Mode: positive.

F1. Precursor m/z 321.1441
LARGE, > 40 %: m/z 285.1228 [C16H17N2O3+ (loss of 2 H2O)],258.1147,257.1302 [C15H17N2O2+ (loss of CH2O2 + H2O)],243.1117 [C14H15N2O2+ (loss of C2H6O3)]
MEDIUM, 10–40 %: m/z 286.1285,259.1113,255.1059,242.0991 [C11H16NO5+ (loss of C5H5N)],241.0938,229.1380,229.0951 [C13H13N2O2+ (loss of C3H8O3)],228.0891,215.1195,215.0814 [C12H11N2O2+],214.1169,212.1099,200.0931,184.0740
Interpretation: The ion is C16H21N2O5+. This ion alone may not settle the call. Retention 204 s.

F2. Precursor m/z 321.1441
LARGE, > 40 %: m/z 258.1115 [C15H16NO3+ (loss of CH5NO2)],257.1272 [C15H17N2O2+ (loss of CH2O2 + H2O)]
MEDIUM, 10–40 %: m/z 304.1151 [C16H18NO5+ (loss of NH3)],285.1214 [C16H17N2O3+ (loss of 2 H2O)],259.1135,230.1162 [C14H16NO2+ (loss of C2H5NO3)],229.1333 [C14H17N2O+ (loss of C2H4O4)],216.1033 [C13H14NO2+],184.0729,164.0706 [C9H10NO2+]
SMALL, ≤ 10 %: m/z 305.1214,286.1005,231.1186,214.1175,212.1079 [C14H14NO+],202.1223 [C13H16NO+],201.1065,122.0599 [C7H8NO+]
Interpretation: Likely formula C16H20N2O5 ([M+H]+, ion C16H21N2O5+). Retention 211 s.

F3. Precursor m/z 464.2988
LARGE, > 40 %: m/z 353.2457 [C24H33O2+],335.2333 [C24H31O+],325.2537 [C23H33O+],307.2382 [C23H31+],243.1388 [C16H19O2+],213.1618 [C16H21+],197.1317 [C15H17+]
MEDIUM, 10–40 %: m/z 371.2572 [C24H35O3+ (loss of C2H7NO3)],354.2502,336.2429,317.2262 [C24H29+],239.1806 [C18H23+],199.1467 [C15H19+],183.1153 [C14H15+],159.1170 [C12H15+],157.1017 [C12H13+],147.1160 [C11H15+],145.1011 [C11H13+]
Interpretation: The ion is C26H42NO6+. Class: Steroids and steroid derivatives. Retention 232 s.

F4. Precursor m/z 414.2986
LARGE, > 40 %: m/z 228.1971 [C13H26NO2+],215.1784 [C16H23+],201.1599,145.1001 [C11H13+]
MEDIUM, 10–40 %: m/z 414.2991 [precursor],339.2702 [C24H35O+ (loss of C2H5NO2)],229.1970,227.1764 [C17H23+],213.1633 [C16H21+],211.1464 [C16H19+],199.1440,161.1332 [C12H17+],159.1179 [C12H15+],149.1329 [C11H17+],133.1017 [C10H13+],121.0995 [C9H13+],119.0847 [C9H11+],95.0859 [C7H11+]
Interpretation: [M+H-2H2O]+ of C26H43NO5: glycodeoxycholic acid, CC(CCC(=O)NCC(=O)O)C1CCC2C3CCC4CC(O)CCC4(C)C3CC(O)C12C, or an isomer much like it. Class: Steroids and steroid derivatives. Retention 276 s.
Chance of each structure for C26H43NO5 [M+H-2H2O]+: glycodeoxycholic acid, CC(CCC(=O)NCC(=O)O)C1CCC2C3CCC4CC(O)CCC4(C)C3CC(O)C12C (41%); Glycoursodeoxycholic acid, CC(CCC(=O)NCC(=O)O)C1CCC2C3C(O)CC4CC(O)CCC4(C)C3CCC12C (4%); other (55%)

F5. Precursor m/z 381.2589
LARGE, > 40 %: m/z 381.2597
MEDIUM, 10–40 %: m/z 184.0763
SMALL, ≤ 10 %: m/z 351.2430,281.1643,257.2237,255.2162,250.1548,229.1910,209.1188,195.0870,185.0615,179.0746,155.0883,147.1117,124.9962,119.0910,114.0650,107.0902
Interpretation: Unknown. Retention 337 s.

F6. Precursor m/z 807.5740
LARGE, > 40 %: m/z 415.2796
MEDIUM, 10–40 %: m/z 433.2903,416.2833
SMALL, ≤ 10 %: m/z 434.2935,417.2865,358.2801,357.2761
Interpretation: The ion is C48H80NaO8+. Class: Steroids and steroid derivatives. Retention 339 s.

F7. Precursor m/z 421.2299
LARGE, > 40 %: m/z 421.2314 [precursor],321.1425 [C12H27NaO6P+],221.0551,146.9821
MEDIUM, 10–40 %: m/z 322.1471,203.0415
SMALL, ≤ 10 %: m/z 339.2070,255.0784,241.1855,222.0555,214.0141,204.0344,184.0731,164.9822,155.0071,147.1123,121.0859,120.9667
Interpretation: Likely formula C18H39O7P ([M+Na]+, ion C18H39NaO7P+). Class: Organic phosphoric acids and derivatives. Retention 462 s.
Chance of each structure for C18H39O7P [M+Na]+: Tri(butoxyethyl)phosphate, CCCCOCCOP(=O)(OCCOCCCC)OCCOCCCC (17%); other (83%)

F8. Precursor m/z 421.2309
LARGE, > 40 %: m/z 421.2309 [precursor],321.1400 [C12H27NaO6P+],221.0548,146.9814 [C2H5NaO4P+]
MEDIUM, 10–40 %: m/z 322.1412,203.0423 [C6H13NaO4P+],184.0711
SMALL, ≤ 10 %: m/z 419.3187,323.1474,321.0644,292.3202,292.2042,247.0695 [C8H17NaO5P+],241.1829,230.1918,204.0487,141.0827,120.9659
Interpretation: Likely formula C18H39O7P ([M+Na]+, ion C18H39NaO7P+). Class: Organic phosphoric acids and derivatives. Retention 464 s.
Chance of each structure for C18H39O7P [M+Na]+: Tri(butoxyethyl)phosphate, CCCCOCCOP(=O)(OCCOCCCC)OCCOCCCC (17%); other (83%)

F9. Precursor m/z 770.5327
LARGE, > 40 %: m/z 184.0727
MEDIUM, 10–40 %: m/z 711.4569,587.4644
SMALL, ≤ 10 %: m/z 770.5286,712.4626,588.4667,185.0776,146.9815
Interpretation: No annotation. Retention 471 s.

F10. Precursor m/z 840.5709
LARGE, > 40 %: m/z 781.4996 [C41H75NaO10P+ (loss of C3H9N)],657.5034,184.0716
MEDIUM, 10–40 %: m/z 840.5807,783.5065 [C41H77NaO10P+ (loss of C3H7N)],782.5126,659.5159,658.5072,421.2290,146.9813 [C2H5NaO4P+]
SMALL, ≤ 10 %: m/z 784.5818,784.5123,781.3568,779.4722,723.4822,660.5164,655.4835,185.0755
Interpretation: Likely formula C44H84NO10P ([M+Na]+, ion C44H84NNaO10P+). Class: Glycerophospholipids. Retention 489 s.

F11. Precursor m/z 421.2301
LARGE, > 40 %: m/z 421.2269 [precursor],321.1415 [C12H27NaO6P+],221.0526,146.9808 [C2H5NaO4P+]
MEDIUM, 10–40 %: m/z 322.1442,222.0590,203.0422 [C6H13NaO4P+],141.0867 [C6H14NaO2+]
SMALL, ≤ 10 %: m/z 369.1894,321.0258,277.1183 [C10H23NaO5P+],204.0443,184.0653,161.1323,158.9627,147.9841,146.9357,105.0726
Interpretation: Likely formula C18H39O7P ([M+Na]+, ion C18H39NaO7P+). Class: Organic phosphoric acids and derivatives. Retention 495 s.
Chance of each structure for C18H39O7P [M+Na]+: Tri(butoxyethyl)phosphate, CCCCOCCOP(=O)(OCCOCCCC)OCCOCCCC (17%); other (83%)

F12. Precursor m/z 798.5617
LARGE, > 40 %: m/z 615.4935,184.0728
MEDIUM, 10–40 %: m/z 798.5591 [precursor],740.4916,739.4871 [C39H73NaO9P+ (loss of C3H9N)],738.4761,737.4736,616.4980,614.4847,613.4797,146.9807 [C2H5NaO4P+]
SMALL, ≤ 10 %: m/z 796.5500,784.5901,741.4954,617.4985,575.5038,185.0768
Interpretation: The ion is C42H82NNaO9P+. Class: Glycerophospholipids. Retention 511 s.

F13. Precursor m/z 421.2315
LARGE, > 40 %: m/z 421.2295 [precursor],321.1412 [C12H27NaO6P+],221.0562,146.9813 [C2H5NaO4P+]
MEDIUM, 10–40 %: m/z 322.1471,203.0445
SMALL, ≤ 10 %: m/z 377.2046,323.1418,321.0561,247.0607,241.1800,222.0607,204.0501,184.8886,164.9949,147.9810,142.0921,141.0903 [C8H13O2+]
Interpretation: Likely formula C18H39O7P ([M+Na]+, ion C18H39NaO7P+). Retention 526 s.
Chance of each structure for C18H39O7P [M+Na]+: Tri(butoxyethyl)phosphate, CCCCOCCOP(=O)(OCCOCCCC)OCCOCCCC (17%); other (83%)

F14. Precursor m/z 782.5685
LARGE, > 40 %: m/z 184.0734,146.9814 [C2H5NaO4P+]
MEDIUM, 10–40 %: m/z 782.5615 [precursor],723.4904 [C39H73NaO8P+ (loss of C3H9N)],599.5047,577.5202
SMALL, ≤ 10 %: m/z 780.5348,724.5024,721.4779,601.5030,600.5093,600.4230,597.4854,579.5407,578.5194,575.5064,221.0798,185.0783
Interpretation: The ion is C42H82NNaO8P+. Class: Glycerophospholipids. Retention 541 s.

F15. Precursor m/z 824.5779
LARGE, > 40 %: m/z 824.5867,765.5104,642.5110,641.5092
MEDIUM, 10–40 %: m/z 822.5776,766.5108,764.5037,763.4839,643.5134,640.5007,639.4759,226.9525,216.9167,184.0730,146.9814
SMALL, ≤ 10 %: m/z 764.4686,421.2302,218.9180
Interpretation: Not annotated. Retention 549 s.

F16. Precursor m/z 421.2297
LARGE, > 40 %: m/z 421.2303 [precursor],321.1423 [C12H27NaO6P+],221.0545,146.9811 [C2H5NaO4P+]
MEDIUM, 10–40 %: m/z 322.1447,203.0447
SMALL, ≤ 10 %: m/z 247.0735,223.0577,222.0595,216.9179,141.0862,120.9635
Interpretation: Likely formula C18H39O7P ([M+Na]+, ion C18H39NaO7P+). Class: Organic phosphoric acids and derivatives. Retention 557 s.
Chance of each structure for C18H39O7P [M+Na]+: Tri(butoxyethyl)phosphate, CCCCOCCOP(=O)(OCCOCCCC)OCCOCCCC (17%); other (83%)

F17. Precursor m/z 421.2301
LARGE, > 40 %: m/z 421.2288 [precursor],321.1409 [C12H27NaO6P+],221.0556,146.9806 [C2H5NaO4P+]
MEDIUM, 10–40 %: m/z 322.1451,203.0429 [C6H13NaO4P+]
SMALL, ≤ 10 %: m/z 321.0569,277.1169,241.1765,226.9520,222.0600,217.1389,164.9932,158.9635,147.9841,141.0882 [C6H14NaO2+],120.9646
Interpretation: Likely formula C18H39O7P ([M+Na]+, ion C18H39NaO7P+). Class: Organic phosphoric acids and derivatives. Retention 558 s.
Chance of each structure for C18H39O7P [M+Na]+: Tri(butoxyethyl)phosphate, CCCCOCCOP(=O)(OCCOCCCC)OCCOCCCC (17%); other (83%)

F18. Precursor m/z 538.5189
LARGE, > 40 %: m/z 264.2677 [C18H34N+]
MEDIUM, 10–40 %: m/z 282.2802 [C18H36NO+],265.2689,252.2724
SMALL, ≤ 10 %: m/z 266.2804,256.2648,253.2609,216.9221,200.9492
Interpretation: Cer 18:1;O2/16:0, C34H67NO3, [M+H]+; ceramide by its class-specific fragments. Retention 566 s.

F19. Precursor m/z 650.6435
LARGE, > 40 %: m/z 264.2669 [C18H34N+]
MEDIUM, 10–40 %: m/z 282.2767 [C18H36NO+],265.2659
SMALL, ≤ 10 %: m/z 632.6411,589.4399,283.2857,253.2727,252.2688 [C17H34N+],226.9468,158.9590,135.0043
Interpretation: ceramide; Cer 18:1;O2/24:0; C42H83NO3; [M+H]+. Retention 586 s.

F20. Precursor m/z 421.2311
LARGE, > 40 %: m/z 421.2284 [precursor],321.1418 [C12H27NaO6P+],221.0556,146.9819 [C2H5NaO4P+]
MEDIUM, 10–40 %: m/z 322.1433,203.0469,158.9626
SMALL, ≤ 10 %: m/z 320.9940,277.1234,255.0744,226.9532,222.0632,218.9062,216.9212,164.9976,141.0869 [C6H14NaO2+]
Interpretation: The ion is C18H39NaO7P+. Class: Organic phosphoric acids and derivatives. Retention 590 s.

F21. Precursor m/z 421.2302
LARGE, > 40 %: m/z 421.2314 [precursor],321.1424 [C12H27NaO6P+],221.0537 [C6H15NaO5P+],146.9801 [C2H5NaO4P+]
MEDIUM, 10–40 %: m/z 322.1417,203.0412
SMALL, ≤ 10 %: m/z 283.1430,247.0650,226.9473,222.0576,218.9171,216.9220,204.0434,164.9946,158.9591,147.9798,146.9454,141.0869 [C6H14NaO2+]
Interpretation: The ion is C18H39NaO7P+. Retention 591 s.

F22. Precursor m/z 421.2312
LARGE, > 40 %: m/z 421.2307 [precursor],321.1418 [C12H27NaO6P+],221.0543 [C6H15NaO5P+],146.9811 [C2H5NaO4P+]
MEDIUM, 10–40 %: m/z 322.1503,203.0416,158.9648
SMALL, ≤ 10 %: m/z 323.1469,241.1811 [C14H25O3+],226.9515,222.0545,216.9272,215.0665,149.0246,148.9338,147.9874,141.0882,120.9658
Interpretation: Likely formula C18H39O7P ([M+Na]+, ion C18H39NaO7P+). Class: Organic phosphoric acids and derivatives. Retention 621 s.
Chance of each structure for C18H39O7P [M+Na]+: Tri(butoxyethyl)phosphate, CCCCOCCOP(=O)(OCCOCCCC)OCCOCCCC (17%); other (83%)

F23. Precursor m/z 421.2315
LARGE, > 40 %: m/z 421.2298 [precursor],321.1447 [C12H27NaO6P+],221.0559,146.9805 [C2H5NaO4P+]
MEDIUM, 10–40 %: m/z 322.1480,203.0443,158.9651,141.0923
SMALL, ≤ 10 %: m/z 321.0547,241.1804 [C14H25O3+],222.0626,220.9482,218.9184,216.9224,204.0490,147.9869,146.9409,120.9651
Interpretation: The ion is C18H39NaO7P+. Class: Organic phosphoric acids and derivatives. Retention 622 s.

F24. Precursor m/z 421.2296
LARGE, > 40 %: m/z 421.2307 [precursor],321.1420 [C12H27NaO6P+],221.0549,146.9826
MEDIUM, 10–40 %: m/z 203.0410
SMALL, ≤ 10 %: m/z 419.2540,322.1422,253.0682,247.0558,222.0633,217.0937,216.9224,204.0445,158.9656,148.9308,141.0886 [C6H14NaO2+],135.0039
Interpretation: The ion is C18H39NaO7P+. Class: Organic phosphoric acids and derivatives. Retention 653 s.

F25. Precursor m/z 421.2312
LARGE, > 40 %: m/z 421.2309 [precursor],321.1412 [C12H27NaO6P+],221.0537 [C6H15NaO5P+],146.9810 [C2H5NaO4P+]
MEDIUM, 10–40 %: m/z 322.1433,203.0455
SMALL, ≤ 10 %: m/z 323.1544,255.0812,253.0566,247.0646,241.1675,226.9499,218.9212,217.0778,216.9120,164.9876,158.9580,141.0819
Interpretation: The ion is C18H39NaO7P+. Class: Organic phosphoric acids and derivatives. Retention 655 s.

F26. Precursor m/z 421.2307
LARGE, > 40 %: m/z 421.2296 [precursor],321.1411 [C12H27NaO6P+],221.0537 [C6H15NaO5P+],146.9812 [C2H5NaO4P+]
MEDIUM, 10–40 %: m/z 203.0475
SMALL, ≤ 10 %: m/z 323.1396,322.1416,322.0810,283.1227,247.0804,241.1669,222.0552,218.9202,216.9242,188.0121,164.9948,147.9852,141.0894
Interpretation: Likely formula C18H39O7P ([M+Na]+, ion C18H39NaO7P+). Class: Organic phosphoric acids and derivatives. Retention 685 s.
Chance of each structure for C18H39O7P [M+Na]+: Tri(butoxyethyl)phosphate, CCCCOCCOP(=O)(OCCOCCCC)OCCOCCCC (17%); other (83%)

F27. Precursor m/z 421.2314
LARGE, > 40 %: m/z 421.2305 [precursor],321.1406 [C12H27NaO6P+],221.0557,146.9805 [C2H5NaO4P+]
MEDIUM, 10–40 %: m/z 322.1336,203.0446
SMALL, ≤ 10 %: m/z 419.2645,323.1156,247.0701,241.1933,224.9726,220.9912,164.9974,148.9807,147.9890,141.0824,135.0021,120.9693
Interpretation: Likely formula C18H39O7P ([M+Na]+, ion C18H39NaO7P+). Class: Organic phosphoric acids and derivatives. Retention 686 s.
Chance of each structure for C18H39O7P [M+Na]+: Tri(butoxyethyl)phosphate, CCCCOCCOP(=O)(OCCOCCCC)OCCOCCCC (17%); other (83%)

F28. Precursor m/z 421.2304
LARGE, > 40 %: m/z 421.2290 [precursor],321.1416 [C12H27NaO6P+],221.0548,146.9831 [C4H4O4P+]
MEDIUM, 10–40 %: m/z 203.0406
SMALL, ≤ 10 %: m/z 322.1404,241.1783,223.0645,222.0544,220.9953,164.9911 [C2H7NaO5P+],158.9588,156.9211,147.9901,147.9718,141.0883 [C6H14NaO2+],135.0000,120.9691
Interpretation: Likely formula C18H39O7P ([M+Na]+, ion C18H39NaO7P+). Retention 717 s.
Chance of each structure for C18H39O7P [M+Na]+: Tri(butoxyethyl)phosphate, CCCCOCCOP(=O)(OCCOCCCC)OCCOCCCC (17%); other (83%)

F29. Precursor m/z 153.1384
LARGE, > 40 %: m/z 153.1369 [precursor]
MEDIUM, 10–40 %: m/z 125.1063 [C7H13N2+ (loss of C2H4)]
SMALL, ≤ 10 %: m/z 137.1070 [C8H13N2+ (loss of CH4)],137.0764,126.0961,123.0914 [C7H11N2+ (loss of C2H6)],122.0592,111.0923 [C6H11N2+ (loss of C3H6)],110.0535,109.0940,98.0839,96.0758
Interpretation: The ion is C9H17N2+. Class: Azepanes. Retention 730 s.

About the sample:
Source given for the study: animalia
Mass spectrometer: maXis
Preparation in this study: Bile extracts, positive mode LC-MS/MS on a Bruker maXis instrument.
Material: bile
Method: positive mode LC-MS/MS, maXis
Project: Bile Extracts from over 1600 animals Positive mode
